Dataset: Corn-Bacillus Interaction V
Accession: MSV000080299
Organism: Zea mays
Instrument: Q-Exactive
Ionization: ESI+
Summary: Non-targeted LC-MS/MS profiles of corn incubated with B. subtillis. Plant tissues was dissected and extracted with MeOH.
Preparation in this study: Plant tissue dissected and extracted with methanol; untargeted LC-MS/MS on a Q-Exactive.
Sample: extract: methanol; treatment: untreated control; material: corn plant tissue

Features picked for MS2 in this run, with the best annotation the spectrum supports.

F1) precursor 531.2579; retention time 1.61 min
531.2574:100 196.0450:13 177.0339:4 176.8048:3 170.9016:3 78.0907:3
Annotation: Ion C28H36N4NaO5+, likely [M+Na]+ of C28H36N4O5; structure open. Another ion of the same compound would help confirm this.

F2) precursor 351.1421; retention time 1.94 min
351.1415:100 [C16H24NaO7+ precursor] 230.1423:3 203.0556:1 [C8H11O6+ (C8H13NaO lost)] 191.0699:7 [C11H11O3+ (C5H13NaO4 lost)] 178.0522:1 177.1144:2 173.1192:7 159.1017:20 [C8H15O3+ (C8H9NaO4 lost)] 155.1088:6 141.0194:1
127.0400:2 [C6H7O3+] 122.8883:1 109.1023:2 89.0908:1 85.0657:7 [C5H9O+]
Annotation: Ion C16H24NaO7+, likely [M+Na]+ of C16H24O7; structure open. Another ion of the same compound would help confirm this.

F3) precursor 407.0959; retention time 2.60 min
407.0961:44 [C17H20NaO10+ precursor] 371.0572:4 363.1112:6 341.3690:5 272.0485:7 271.0418:100 [C9H12NaO8+ (C8H8O2 lost)] 227.0559:17 [C10H11O6+ (C7H9NaO4 lost)] 200.7812:4 168.8482:3 167.0330:5 [C8H7O4+]
159.0439:20 [C10H7O2+] 156.1114:4 115.1510:4 105.0828:4 90.9772:7 86.0979:4 85.0294:5 [C4H5O2+] 80.9486:6
Annotation: Ion C17H20NaO10+, likely [M+Na]+ of C17H20O10; structure open.

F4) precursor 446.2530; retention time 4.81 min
416.2216:1 415.2114:4 297.1374:1 281.1387:2 279.1268:1 147.0655:2 136.0838:3 135.0804:28 [C9H11O+] 133.0648:10 [C9H9O+] 129.0547:4
120.0889:10 119.0856:100 [C9H11+] 111.0452:2 107.0856:8 [C8H11+] 91.0542:3 85.0293:2 83.0500:2
Annotation: Ion C25H36NO6+, likely [M+NH4]+ of C25H32O6; structure open.
Ranked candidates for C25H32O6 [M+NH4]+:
- Cc1ccc(C2OC(C(O)CO)C3OC(c4ccc(C)c(C)c4)OC(C)C3O2)cc1C, p=13%
- Cc1ccc(C2OC3COC(c4ccc(C(C)C)cc4)OC3C(C(O)CO)O2)cc1C, p=9%
- Cc1ccc(C2OCC3OC(c4ccc(C(C)C)cc4)OC(C(O)CO)C3O2)cc1C, p=5%
- none of these, p=73%

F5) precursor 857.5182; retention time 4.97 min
857.5308:5 834.9940:1 716.6739:3 715.6724:3 673.6241:3 599.5056:9 [C39H67O4+] 597.4958:6 [C34H71NaO4P+] 575.5135:6 284.0273:8 283.0186:100 [C6H13NaO9P+]
282.9894:4 263.2407:1 203.0552:7 [C8H11O6+] 184.0754:3 147.0464:2 123.1182:2 109.1022:5 [C8H13+] 95.0855:13 [C7H11+] 93.0706:2 83.0863:2
81.0700:11 [C6H9+] 81.0665:2
Annotation: Lipid PI 34:2 (C43H79O13P, [M+Na]+); chains and positions are not fixed.
